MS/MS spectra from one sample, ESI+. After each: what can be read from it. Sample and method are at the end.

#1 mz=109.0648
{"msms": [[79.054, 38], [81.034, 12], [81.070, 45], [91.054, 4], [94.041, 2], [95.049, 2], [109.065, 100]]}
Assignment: Composition C7H9O+; not identified further. (p = 1.00). Observed at 0.7 min.
Assigned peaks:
m/z 109.065 C7H9O+ (precursor)
m/z 95.049 C6H7O+ loss of CH2
m/z 91.054 C7H7+ loss of H2O
m/z 81.070 C6H9+ loss of CO
m/z 81.034 C5H5O+ loss of C2H4
m/z 79.054 C6H7+ loss of CH2O

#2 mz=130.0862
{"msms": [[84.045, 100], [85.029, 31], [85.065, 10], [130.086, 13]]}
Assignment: Composition C6H12NO2+; not identified further. (p = 1.00). Observed at 0.6 min.
Assigned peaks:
m/z 130.086 C6H12NO2+ (precursor)
m/z 85.065 C5H9O+ loss of CH3NO
m/z 85.029 C4H5O2+ loss of C2H7N
m/z 84.045 C4H6NO+ loss of C2H6O

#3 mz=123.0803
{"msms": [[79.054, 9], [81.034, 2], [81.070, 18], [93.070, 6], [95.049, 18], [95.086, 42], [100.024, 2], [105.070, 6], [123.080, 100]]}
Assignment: Composition C8H11O+; not identified further. (p = 1.00). Observed at 0.6 min.
Assigned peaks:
m/z 123.080 C8H11O+ (precursor)
m/z 105.070 C8H9+ loss of H2O
m/z 95.086 C7H11+ loss of CO
m/z 95.049 C6H7O+ loss of C2H4
m/z 93.070 C7H9+ loss of CH2O
m/z 81.070 C6H9+ loss of C2H2O
m/z 81.034 C5H5O+ loss of C3H6
m/z 79.054 C6H7+ loss of C2H4O

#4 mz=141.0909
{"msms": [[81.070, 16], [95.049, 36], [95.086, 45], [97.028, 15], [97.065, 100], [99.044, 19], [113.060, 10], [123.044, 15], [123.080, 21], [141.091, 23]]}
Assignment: Composition C8H13O2+; not identified further. (p = 1.00). Observed at 0.7 min.
Assigned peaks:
m/z 141.091 C8H13O2+ (precursor)
m/z 123.080 C8H11O+ loss of H2O
m/z 113.060 C6H9O2+ loss of C2H4
m/z 99.044 C5H7O2+ loss of C3H6
m/z 97.065 C6H9O+ loss of C2H4O
m/z 97.028 C5H5O2+ loss of C3H8
m/z 95.086 C7H11+ loss of CH2O2
m/z 95.049 C6H7O+ loss of C2H6O
m/z 81.070 C6H9+ loss of C2H4O2

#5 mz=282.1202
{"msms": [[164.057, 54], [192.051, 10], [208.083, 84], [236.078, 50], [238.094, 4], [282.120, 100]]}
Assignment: Likely formula C11H15N5O4 ([M+H]+, ion C11H16N5O4+). (p = 0.95). Observed at 0.7 min.
Assigned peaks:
m/z 282.120 C11H16N5O4+ (precursor)
m/z 238.094 C9H12N5O3+ loss of C2H4O
m/z 236.078 C9H10N5O3+ loss of C2H6O
m/z 208.083 C8H10N5O2+ loss of C3H6O2
m/z 192.051 C7H6N5O2+ loss of C4H10O2
m/z 164.057 C6H6N5O+ loss of C5H10O3

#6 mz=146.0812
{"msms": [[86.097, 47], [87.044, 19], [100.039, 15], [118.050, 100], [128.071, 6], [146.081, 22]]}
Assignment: Likely formula C6H11NO3 ([M+H]+, ion C6H12NO3+). Likely class: Carboxylic acids and derivatives. (p = 0.99). Observed at 0.6 min.
Assigned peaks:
m/z 146.081 C6H12NO3+ (precursor)
m/z 128.071 C6H10NO2+ loss of H2O
m/z 118.050 C4H8NO3+ loss of C2H4
m/z 100.039 C4H6NO2+ loss of C2H6O
m/z 87.044 C4H7O2+ loss of C2H5NO

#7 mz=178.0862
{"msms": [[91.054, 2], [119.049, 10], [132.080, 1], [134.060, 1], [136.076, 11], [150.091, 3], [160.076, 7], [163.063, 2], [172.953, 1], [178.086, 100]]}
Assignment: Likely formula C10H11NO2 ([M+H]+, ion C10H12NO2+). (p = 0.90). Observed at 0.7 min.
Possible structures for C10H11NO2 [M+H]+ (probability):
5-Hydroxytryptophol, OCCc1c[nH]c2ccc(O)cc12 (0.14)
none of these (0.86)
Assigned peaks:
m/z 178.086 C10H12NO2+ (precursor)
m/z 163.063 C9H9NO2+•
m/z 160.076 C10H10NO+ loss of H2O
m/z 150.091 C9H12NO+ loss of CO
m/z 136.076 C8H10NO+ loss of C2H2O
m/z 134.060 C8H8NO+ loss of C2H4O
m/z 132.080 C9H10N+ loss of CH2O2
m/z 119.049 C8H7O+ loss of C2H5NO
m/z 91.054 C7H7+ loss of C3H5NO2

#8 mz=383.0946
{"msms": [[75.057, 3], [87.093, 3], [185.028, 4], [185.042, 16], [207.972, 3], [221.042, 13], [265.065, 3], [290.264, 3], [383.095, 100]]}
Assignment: Composition C15H20NaO10+; not identified further. (p = 0.95). Observed at 0.7 min.
Possible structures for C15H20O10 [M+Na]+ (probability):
Glucosyringic acid, COc1cc(C(=O)O)cc(OC)c1OC1OC(CO)C(O)C(O)C1O (0.12)
COc1cc(C(=O)OC2OC(CO)C(O)C(O)C2O)cc(O)c1OC (0.07)
Benzoic acid + 1O, 2MeO, O-Hex, COc1cc(C(=O)OC2OC(CO)C(O)C(O)C2O)cc(OC)c1O (0.06)
COc1cc(C(=O)O)cc(CO)c1OC1OC(CO)C(O)C(O)C1O (0.06)
none of these (0.69)
Assigned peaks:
m/z 383.095 C15H20NaO10+ (precursor)
m/z 221.042 C9H10NaO5+ loss of C6H10O5
m/z 185.042 C6H10NaO5+ loss of C9H10O5

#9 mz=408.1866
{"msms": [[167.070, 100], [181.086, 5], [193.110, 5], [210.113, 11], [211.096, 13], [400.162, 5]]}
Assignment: Ion formula probably C17H30NO10+. (p = 0.62). Observed at 0.6 min.
Possible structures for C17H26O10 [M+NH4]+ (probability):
COc1cc(CC(O)CO)cc(OC)c1OC1OC(CO)C(O)C(O)C1O (0.21)
none of these (0.79)
Assigned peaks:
m/z 211.096 C11H15O4+ loss of C6H15NO6
m/z 210.113 C11H16NO3+ loss of C6H14O7
m/z 181.086 C10H13O3+
m/z 167.070 C9H11O3+

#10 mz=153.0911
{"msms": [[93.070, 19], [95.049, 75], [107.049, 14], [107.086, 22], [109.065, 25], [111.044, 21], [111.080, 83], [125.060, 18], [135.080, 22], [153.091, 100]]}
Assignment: Composition C9H13O2+; not identified further. (p = 1.00). Observed at 0.6 min.
Assigned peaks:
m/z 153.091 C9H13O2+ (precursor)
m/z 135.080 C9H11O+ loss of H2O
m/z 125.060 C7H9O2+ loss of C2H4
m/z 111.080 C7H11O+ loss of C2H2O
m/z 111.044 C6H7O2+ loss of C3H6
m/z 109.065 C7H9O+ loss of C2H4O
m/z 107.086 C8H11+ loss of CH2O2
m/z 107.049 C7H7O+ loss of C2H6O
m/z 95.049 C6H7O+ loss of C3H6O
m/z 93.070 C7H9+ loss of C2H4O2

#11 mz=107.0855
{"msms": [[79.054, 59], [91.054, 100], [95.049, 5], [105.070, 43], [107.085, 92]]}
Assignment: Composition C8H11+; not identified further. (p = 1.00). Observed at 0.9 min.
Possible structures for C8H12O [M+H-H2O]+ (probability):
2,5-dimethylcyclohexa-2,4-dien-1-ol, CC1=CC=C(C)C(O)C1 (0.07)
1,5-dimethylcyclohexa-2,4-dien-1-ol, CC1=CC=CC(C)(O)C1 (0.06)
1,4-dimethylcyclohexa-2,4-dien-1-ol, CC1=CCC(C)(O)C=C1 (0.05)
none of these (0.82)
Assigned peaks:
m/z 107.085 C8H11+ (precursor)
m/z 91.054 C7H7+ loss of CH4
m/z 79.054 C6H7+ loss of C2H4

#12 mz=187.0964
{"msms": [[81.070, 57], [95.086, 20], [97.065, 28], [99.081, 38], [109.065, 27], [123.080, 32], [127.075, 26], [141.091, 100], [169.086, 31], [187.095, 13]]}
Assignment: Likely formula C9H14O4 ([M+H]+, ion C9H15O4+). (p = 0.96). Observed at 0.7 min.
Assigned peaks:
m/z 187.095 C9H15O4+ (precursor)
m/z 169.086 C9H13O3+ loss of H2O
m/z 141.091 C8H13O2+ loss of CH2O2
m/z 127.075 C7H11O2+ loss of C2H4O2
m/z 123.080 C8H11O+ loss of CH2O2 + H2O
m/z 109.065 C7H9O+ loss of C2H6O3
m/z 99.081 C6H11O+ loss of C3H4O3
m/z 97.065 C6H9O+ loss of C3H6O3
m/z 95.086 C7H11+ loss of C2H4O4
m/z 81.070 C6H9+ loss of C3H6O4

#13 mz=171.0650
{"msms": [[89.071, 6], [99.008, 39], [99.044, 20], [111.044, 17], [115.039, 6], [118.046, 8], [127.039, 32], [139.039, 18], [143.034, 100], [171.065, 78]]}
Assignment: Composition C8H11O4+; not identified further. (p = 0.99). Observed at 1.0 min.
Assigned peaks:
m/z 171.065 C8H11O4+ (precursor)
m/z 143.034 C6H7O4+ loss of C2H4
m/z 139.039 C7H7O3+ loss of CH4O
m/z 127.039 C6H7O3+ loss of C2H4O
m/z 115.039 C5H7O3+ loss of C3H4O
m/z 111.044 C6H7O2+ loss of C2H4O2
m/z 99.044 C5H7O2+ loss of C3H4O2
m/z 99.008 C4H3O3+ loss of C4H8O

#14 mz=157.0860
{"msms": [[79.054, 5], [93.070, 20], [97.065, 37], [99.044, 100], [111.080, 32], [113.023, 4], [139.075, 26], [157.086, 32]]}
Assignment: Composition C8H13O3+; not identified further. (p = 1.00). Observed at 1.0 min.
Assigned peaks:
m/z 157.086 C8H13O3+ (precursor)
m/z 139.075 C8H11O2+ loss of H2O
m/z 113.023 C5H5O3+ loss of C3H8
m/z 111.080 C7H11O+ loss of CH2O2
m/z 99.044 C5H7O2+ loss of C3H6O
m/z 97.065 C6H9O+ loss of C2H4O2
m/z 93.070 C7H9+ loss of CH2O2 + H2O
m/z 79.054 C6H7+ loss of C2H6O3

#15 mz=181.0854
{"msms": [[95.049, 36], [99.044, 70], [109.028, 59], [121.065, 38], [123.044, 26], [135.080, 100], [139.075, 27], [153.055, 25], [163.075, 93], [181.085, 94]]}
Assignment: Composition C10H13O3+; not identified further. (p = 1.00). Observed at 0.7 min.
Assigned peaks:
m/z 181.085 C10H13O3+ (precursor)
m/z 163.075 C10H11O2+ loss of H2O
m/z 153.055 C8H9O3+ loss of C2H4
m/z 139.075 C8H11O2+ loss of C2H2O
m/z 135.080 C9H11O+ loss of CH2O2
m/z 123.044 C7H7O2+ loss of C3H6O
m/z 121.065 C8H9O+ loss of C2H4O2
m/z 109.028 C6H5O2+ loss of C4H8O
m/z 99.044 C5H7O2+ loss of C5H6O
m/z 95.049 C6H7O+ loss of C4H6O2

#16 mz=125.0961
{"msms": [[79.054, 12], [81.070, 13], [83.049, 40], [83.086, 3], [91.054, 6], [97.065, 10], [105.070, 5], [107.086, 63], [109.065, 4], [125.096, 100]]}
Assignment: Composition C8H13O+; not identified further. (p = 1.00). Observed at 1.0 min.
Assigned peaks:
m/z 109.065 C7H9O+ loss of CH4
m/z 107.086 C8H11+ loss of H2O
m/z 97.065 C6H9O+ loss of C2H4
m/z 91.054 C7H7+ loss of CH6O
m/z 83.086 C6H11+ loss of C2H2O
m/z 83.049 C5H7O+ loss of C3H6
m/z 81.070 C6H9+ loss of C2H4O
m/z 79.054 C6H7+ loss of C2H6O

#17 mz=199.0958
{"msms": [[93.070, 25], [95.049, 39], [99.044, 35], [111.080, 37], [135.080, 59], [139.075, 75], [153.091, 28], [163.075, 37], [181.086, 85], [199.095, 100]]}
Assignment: No annotation. Observed at 0.6 min.

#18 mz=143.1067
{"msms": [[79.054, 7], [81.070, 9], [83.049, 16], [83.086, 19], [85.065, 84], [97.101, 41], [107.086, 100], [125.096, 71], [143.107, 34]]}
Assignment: Likely formula C8H14O2 ([M+H]+, ion C8H15O2+). (p = 0.80). Observed at 0.8 min.
Assigned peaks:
m/z 143.107 C8H15O2+ (precursor)
m/z 107.086 C8H11+ loss of 2 H2O
m/z 97.101 C7H13+ loss of CH2O2
m/z 85.065 C5H9O+ loss of C3H6O
m/z 83.086 C6H11+ loss of C2H4O2
m/z 83.049 C5H7O+ loss of C3H8O
m/z 81.070 C6H9+ loss of C2H6O2
m/z 79.054 C6H7+ loss of C2H8O2

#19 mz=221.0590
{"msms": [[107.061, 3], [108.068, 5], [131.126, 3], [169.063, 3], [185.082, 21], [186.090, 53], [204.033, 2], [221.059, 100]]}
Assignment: Composition C10H10ClN4+; not identified further. (p = 1.00). Observed at 0.6 min.
Assigned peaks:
m/z 221.059 C10H10ClN4+ (precursor)
m/z 204.033 C10H7ClN3+ loss of NH3
m/z 186.090 C10H10N4+•
m/z 185.082 C10H9N4+ loss of HCl
m/z 107.061 C6H7N2+ loss of C4H3ClN2

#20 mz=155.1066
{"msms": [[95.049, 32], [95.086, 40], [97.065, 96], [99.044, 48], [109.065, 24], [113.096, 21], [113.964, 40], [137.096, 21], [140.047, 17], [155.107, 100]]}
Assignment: Likely formula C9H14O2 ([M+H]+, ion C9H15O2+). (p = 0.85). Observed at 0.7 min.
Assigned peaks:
m/z 155.107 C9H15O2+ (precursor)
m/z 137.096 C9H13O+ loss of H2O
m/z 113.096 C7H13O+ loss of C2H2O
m/z 109.065 C7H9O+ loss of C2H6O
m/z 99.044 C5H7O2+ loss of C4H8
m/z 97.065 C6H9O+ loss of C3H6O
m/z 95.086 C7H11+ loss of C2H4O2
m/z 95.049 C6H7O+ loss of C3H8O

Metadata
Organism listed for the study: Homo sapiens
Mass spectrometer: Q Exactive
Setting: house
Extract: ethanol
Material: surface swab
Project: Homechem LCMS data
